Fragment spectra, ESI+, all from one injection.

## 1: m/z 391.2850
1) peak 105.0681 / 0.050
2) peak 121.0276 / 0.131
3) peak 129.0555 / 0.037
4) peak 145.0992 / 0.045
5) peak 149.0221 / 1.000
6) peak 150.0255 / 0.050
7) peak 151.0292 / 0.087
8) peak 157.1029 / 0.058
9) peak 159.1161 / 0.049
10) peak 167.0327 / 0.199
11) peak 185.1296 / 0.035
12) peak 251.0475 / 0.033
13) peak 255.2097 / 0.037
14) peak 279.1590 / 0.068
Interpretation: Likely formula C24H38O4 ([M+H]+, ion C24H39O4+). Class: Benzene and substituted derivatives. (p = 0.91). Observed at 8.5 min.
Peak formulas, by exact mass: 105.0681 = C8H9+; 121.0276 = C7H5O2+; 145.0992 = C11H13+; 149.0221 = C8H5O3+; 159.1161 = C12H15+; 167.0327 = C8H7O4+; 279.1590 = C16H23O4+

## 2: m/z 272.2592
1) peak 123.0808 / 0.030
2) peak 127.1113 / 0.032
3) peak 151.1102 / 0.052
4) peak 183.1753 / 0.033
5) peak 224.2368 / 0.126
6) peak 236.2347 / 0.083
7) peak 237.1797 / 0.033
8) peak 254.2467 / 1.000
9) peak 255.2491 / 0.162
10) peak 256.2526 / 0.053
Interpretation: Likely formula C16H33NO2 ([M+H]+, ion C16H34NO2+). (p = 0.95). Observed at 4.8 min.
Peak formulas, by exact mass: 224.2368 = C15H30N+ (loss of CH4O2); 236.2347 = C16H30N+ (loss of 2 H2O); 254.2467 = C16H32NO+ (loss of H2O)

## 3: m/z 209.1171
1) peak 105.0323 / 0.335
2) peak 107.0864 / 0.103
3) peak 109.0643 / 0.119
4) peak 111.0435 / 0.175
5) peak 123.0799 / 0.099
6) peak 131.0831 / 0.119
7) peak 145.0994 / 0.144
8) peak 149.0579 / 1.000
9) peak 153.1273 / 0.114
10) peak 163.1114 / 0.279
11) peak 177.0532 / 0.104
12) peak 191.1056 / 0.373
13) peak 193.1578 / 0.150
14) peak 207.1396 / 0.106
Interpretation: Composition C12H17O3+; not identified further. (p = 0.96). Observed at 3.3 min.
Peak formulas, by exact mass: 105.0323 = C7H5O+; 107.0864 = C8H11+; 109.0643 = C7H9O+; 111.0435 = C6H7O2+ (loss of C6H10O); 123.0799 = C8H11O+ (loss of C4H6O2); 131.0831 = C10H11+ (loss of C2H6O3); 145.0994 = C11H13+ (loss of CH2O2 + H2O); 149.0579 = C9H9O2+ (loss of C3H8O); 153.1273 = C10H17O+ (loss of C2O2); 163.1114 = C11H15O+ (loss of CH2O2); 191.1056 = C12H15O2+ (loss of H2O)

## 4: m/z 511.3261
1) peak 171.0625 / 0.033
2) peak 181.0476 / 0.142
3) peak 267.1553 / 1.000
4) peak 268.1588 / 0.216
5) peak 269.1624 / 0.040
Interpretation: Composition C26H48NaO8+; not identified further. (p = 0.98). Observed at 3.0 min.

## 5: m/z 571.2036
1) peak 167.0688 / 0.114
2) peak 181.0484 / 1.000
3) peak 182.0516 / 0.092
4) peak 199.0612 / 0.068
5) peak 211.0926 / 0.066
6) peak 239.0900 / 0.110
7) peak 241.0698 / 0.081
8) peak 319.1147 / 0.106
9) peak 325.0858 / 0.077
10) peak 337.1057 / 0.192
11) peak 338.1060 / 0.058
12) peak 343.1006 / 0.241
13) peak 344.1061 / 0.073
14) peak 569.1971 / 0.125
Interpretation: Likely formula C26H34O14 ([M+H]+, ion C26H35O14+). (p = 0.90). Observed at 2.6 min.
Peak formulas, by exact mass: 167.0688 = C9H11O3+; 181.0484 = C9H9O4+; 199.0612 = C9H11O5+; 239.0900 = C12H15O5+; 241.0698 = C11H13O6+; 319.1147 = C17H19O6+; 343.1006 = C15H19O9+

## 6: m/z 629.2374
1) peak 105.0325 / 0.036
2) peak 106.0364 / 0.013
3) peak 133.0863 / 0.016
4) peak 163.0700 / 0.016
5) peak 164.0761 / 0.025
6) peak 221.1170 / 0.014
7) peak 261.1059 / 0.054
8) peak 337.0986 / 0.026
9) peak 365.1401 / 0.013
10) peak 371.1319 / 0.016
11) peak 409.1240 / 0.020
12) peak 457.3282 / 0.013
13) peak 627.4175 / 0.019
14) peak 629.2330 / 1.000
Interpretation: Likely formula C34H38O10 ([M+Na]+, ion C34H38NaO10+). Class: Benzene and substituted derivatives. This ion alone may not settle the call. (p = 0.91). Observed at 6.9 min.
Peak formulas, by exact mass: 105.0325 = C7H5O+; 221.1170 = C13H17O3+; 261.1059 = C13H18NaO4+; 629.2330 = C34H38NaO10+ (precursor)

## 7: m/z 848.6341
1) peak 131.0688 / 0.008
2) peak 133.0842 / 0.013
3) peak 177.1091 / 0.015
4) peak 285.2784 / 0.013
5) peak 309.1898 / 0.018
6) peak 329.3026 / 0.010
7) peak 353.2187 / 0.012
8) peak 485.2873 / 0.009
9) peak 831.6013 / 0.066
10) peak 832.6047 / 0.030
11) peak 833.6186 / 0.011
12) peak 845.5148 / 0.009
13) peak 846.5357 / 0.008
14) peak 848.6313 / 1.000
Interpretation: Likely formula C42H86O15 ([M+NH4]+, ion C42H90NO15+). Class: Organooxygen compounds. (p = 0.91). Observed at 7.2 min.
Peak formulas, by exact mass: 131.0688 = C6H11O3+; 133.0842 = C6H13O3+; 177.1091 = C8H17O4+; 285.2784 = C18H37O2+; 309.1898 = C14H29O7+; 329.3026 = C20H41O3+; 831.6013 = C42H87O15+ (loss of NH3); 848.6313 = C42H90NO15+ (precursor)
Ranked candidates for C42H86O15 [M+NH4]+: CCCCCCCCCCCCCCOCCOCCOCCOCCOCCOCCOCCOCCOCCOCCOCCOCCOCCOCCO (45%); other (55%)

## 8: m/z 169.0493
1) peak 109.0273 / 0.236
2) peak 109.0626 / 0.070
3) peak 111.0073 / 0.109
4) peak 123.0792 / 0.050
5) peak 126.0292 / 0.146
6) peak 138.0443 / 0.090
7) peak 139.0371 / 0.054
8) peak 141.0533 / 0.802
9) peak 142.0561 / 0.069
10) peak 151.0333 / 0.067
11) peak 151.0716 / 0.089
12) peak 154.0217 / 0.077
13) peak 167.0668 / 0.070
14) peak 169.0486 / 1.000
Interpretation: Composition C8H9O4+; not identified further. (p = 0.99). Observed at 2.0 min.
Peak formulas, by exact mass: 109.0273 = C6H5O2+ (loss of C2H4O2); 111.0073 = C5H3O3+ (loss of C3H6O); 139.0371 = C7H7O3+ (loss of CH2O); 141.0533 = C7H9O3+ (loss of CO); 169.0486 = C8H9O4+ (precursor)
Ranked candidates for C8H8O4 [M+H]+: 2,6-Dimethoxyquinone, COC1=CC(=O)C=C(OC)C1=O (8%); (2-hydroxy-4-methoxyphenyl) formate, COc1ccc(OC=O)c(O)c1 (7%); (4-methoxy-6-oxocyclohexa-1,3-dien-1-yl) formate, COC1=CC=C(OC=O)C(=O)C1 (5%); other (80%)

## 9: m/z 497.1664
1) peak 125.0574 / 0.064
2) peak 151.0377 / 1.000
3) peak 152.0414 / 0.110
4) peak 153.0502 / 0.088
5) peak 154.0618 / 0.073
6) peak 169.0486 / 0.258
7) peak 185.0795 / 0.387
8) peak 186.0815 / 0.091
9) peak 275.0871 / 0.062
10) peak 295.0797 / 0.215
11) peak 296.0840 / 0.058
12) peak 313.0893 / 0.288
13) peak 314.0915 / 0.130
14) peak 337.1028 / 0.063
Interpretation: Likely formula C23H28O12 ([M+H]+, ion C23H29O12+). Class: Tannins. (p = 0.95). Observed at 3.3 min.
Peak formulas, by exact mass: 125.0574 = C7H9O2+; 151.0377 = C8H7O3+; 169.0486 = C8H9O4+; 185.0795 = C9H13O4+; 275.0871 = C15H15O5+; 295.0797 = C14H15O7+; 313.0893 = C14H17O8+; 337.1028 = C20H17O5+
Ranked candidates for C23H28O12 [M+H]+: COc1cc(C(=O)OCC2OC(Oc3cc(OC)c(OC)c(OC)c3)C(O)C(O)C2O)ccc1O (52%); other (48%)

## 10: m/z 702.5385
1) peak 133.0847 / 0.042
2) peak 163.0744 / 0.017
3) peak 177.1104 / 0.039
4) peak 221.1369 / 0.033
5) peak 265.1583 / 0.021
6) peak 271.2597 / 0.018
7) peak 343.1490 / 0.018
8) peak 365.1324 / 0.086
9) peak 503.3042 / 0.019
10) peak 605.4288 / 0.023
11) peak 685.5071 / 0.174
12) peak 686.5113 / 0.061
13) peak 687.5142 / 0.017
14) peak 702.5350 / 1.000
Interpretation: Likely formula C35H72O12 ([M+NH4]+, ion C35H76NO12+). Class: Organooxygen compounds. (p = 0.91). Observed at 6.6 min.
Peak formulas, by exact mass: 133.0847 = C6H13O3+; 163.0744 = C10H11O2+; 177.1104 = C8H17O4+; 221.1369 = C10H21O5+; 265.1583 = C19H21O+; 271.2597 = C17H35O2+; 503.3042 = C22H47O12+; 685.5071 = C35H73O12+ (loss of NH3); 702.5350 = C35H76NO12+ (precursor)
Ranked candidates for C35H72O12 [M+NH4]+: CCCCCCCCCCCCCOCCOCCOCCOCCOCCOCCOCCOCCOCCOCCOCCO (30%); CC(C)CCCCCCCCCCOCCOCCOCCOCCOCCOCCOCCOCCOCCOCCOCCO (6%); other (64%)

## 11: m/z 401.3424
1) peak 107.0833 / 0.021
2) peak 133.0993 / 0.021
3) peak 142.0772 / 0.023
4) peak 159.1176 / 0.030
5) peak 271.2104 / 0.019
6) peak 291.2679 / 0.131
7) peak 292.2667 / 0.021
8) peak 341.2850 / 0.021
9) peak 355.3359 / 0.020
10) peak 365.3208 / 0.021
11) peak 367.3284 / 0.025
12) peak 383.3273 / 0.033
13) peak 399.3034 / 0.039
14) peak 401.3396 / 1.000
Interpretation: Composition C27H45O2+; not identified further. (p = 0.97). Observed at 8.1 min.
Peak formulas, by exact mass: 107.0833 = C8H11+; 133.0993 = C10H13+; 159.1176 = C12H15+; 291.2679 = C20H35O+; 341.2850 = C24H37O+ (loss of C3H8O); 355.3359 = C26H43+ (loss of CH2O2); 365.3208 = C27H41+ (loss of 2 H2O); 383.3273 = C27H43O+ (loss of H2O); 401.3396 = C27H45O2+ (precursor)
Ranked candidates for C27H44O2 [M+H]+: alfacalcidol, C=C1C(=CC=C2CCCC3(C)C2CCC3C(C)CCCC(C)C)CC(O)CC1O (32%); cholesta-5,7-dien-3beta,25-diol, CC(CCCC(C)(C)O)C1CCC2C3=CC=C4CC(O)CCC4(C)C3CCC21C (9%); Cholesta-5,7-diene-1,3-diol, CC(C)CCCC(C)C1CCC2C3=CC=C4CC(O)CC(O)C4(C)C3CCC21C (7%); CC(C)CCCC(C)C1CCC23OC24C(=O)CC2CCCCC2(C)C4CCC13C (3%); CC(C)CCCC(C)C1CCC2=C3C(=O)CC4CC(O)CCC4(C)C3CCC21C (3%); other (46%)

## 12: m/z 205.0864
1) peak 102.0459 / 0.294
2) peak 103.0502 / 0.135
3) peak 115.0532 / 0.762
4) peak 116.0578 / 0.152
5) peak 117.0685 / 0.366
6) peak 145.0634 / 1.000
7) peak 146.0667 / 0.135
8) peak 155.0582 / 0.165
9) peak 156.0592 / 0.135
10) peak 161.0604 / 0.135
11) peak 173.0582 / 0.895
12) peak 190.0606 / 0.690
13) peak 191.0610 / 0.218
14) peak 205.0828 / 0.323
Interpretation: Composition C12H13O3+; not identified further. (p = 0.96). Observed at 3.0 min.
Peak formulas, by exact mass: 115.0532 = C9H7+ (loss of C3H6O3); 117.0685 = C9H9+ (loss of C3H4O3); 145.0634 = C10H9O+ (loss of C2H4O2); 161.0604 = C10H9O2+ (loss of C2H4O); 173.0582 = C11H9O2+ (loss of CH4O); 205.0828 = C12H13O3+ (precursor)

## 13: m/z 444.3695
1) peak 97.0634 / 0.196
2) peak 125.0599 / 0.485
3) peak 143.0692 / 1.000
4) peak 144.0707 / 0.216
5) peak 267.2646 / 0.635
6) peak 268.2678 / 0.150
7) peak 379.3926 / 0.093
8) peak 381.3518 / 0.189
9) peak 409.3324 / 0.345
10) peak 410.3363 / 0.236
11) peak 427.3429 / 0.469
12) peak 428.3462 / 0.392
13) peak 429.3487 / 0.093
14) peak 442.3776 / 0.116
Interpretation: Likely formula C25H46O5 ([M+NH4]+, ion C25H50NO5+). Class: Fatty Acyls. (p = 0.93). Observed at 8.3 min.
Peak formulas, by exact mass: 97.0634 = C6H9O+; 125.0599 = C7H9O2+; 143.0692 = C7H11O3+; 267.2646 = C18H35O+; 409.3324 = C25H45O4+ (loss of H2O + NH3); 427.3429 = C25H47O5+ (loss of NH3)

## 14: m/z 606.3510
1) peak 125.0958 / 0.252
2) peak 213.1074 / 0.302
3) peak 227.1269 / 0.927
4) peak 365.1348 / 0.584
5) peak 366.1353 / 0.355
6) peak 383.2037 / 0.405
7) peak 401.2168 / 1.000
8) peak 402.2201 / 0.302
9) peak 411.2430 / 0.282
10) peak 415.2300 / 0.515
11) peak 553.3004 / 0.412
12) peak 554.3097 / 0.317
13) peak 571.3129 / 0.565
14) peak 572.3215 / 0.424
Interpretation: Composition C29H52NO12+; not identified further. Class: Glycerolipids. (p = 0.98). Observed at 5.0 min.
Peak formulas, by exact mass: 125.0958 = C8H13O+; 227.1269 = C12H19O4+; 366.1353 = C14H24NO10+; 383.2037 = C20H31O7+; 401.2168 = C20H33O8+; 415.2300 = C21H35O8+; 553.3004 = C29H45O10+ (loss of 2 H2O + NH3); 554.3097 = C25H48NO12+ (loss of C4H4); 571.3129 = C29H47O11+ (loss of H2O + NH3)

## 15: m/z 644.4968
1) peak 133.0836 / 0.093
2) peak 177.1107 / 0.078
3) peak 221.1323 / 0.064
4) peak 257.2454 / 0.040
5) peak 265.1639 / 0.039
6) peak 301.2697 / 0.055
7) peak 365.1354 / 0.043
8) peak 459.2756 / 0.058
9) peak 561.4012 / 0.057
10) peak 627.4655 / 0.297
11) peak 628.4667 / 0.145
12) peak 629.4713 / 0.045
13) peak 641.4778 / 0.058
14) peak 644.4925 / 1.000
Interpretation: Composition C32H70NO11+; not identified further. Class: Organooxygen compounds. (p = 1.00). Observed at 6.6 min.
Peak formulas, by exact mass: 133.0836 = C6H13O3+; 177.1107 = C8H17O4+; 221.1323 = C17H17+; 257.2454 = C16H33O2+; 265.1639 = C12H25O6+; 301.2697 = C18H37O3+; 459.2756 = C20H43O11+; 627.4655 = C32H67O11+ (loss of NH3)

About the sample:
Species: Homo sapiens
Instrument: maXis
Preparation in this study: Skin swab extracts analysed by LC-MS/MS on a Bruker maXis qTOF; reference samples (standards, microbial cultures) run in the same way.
Material: skin swab
Study: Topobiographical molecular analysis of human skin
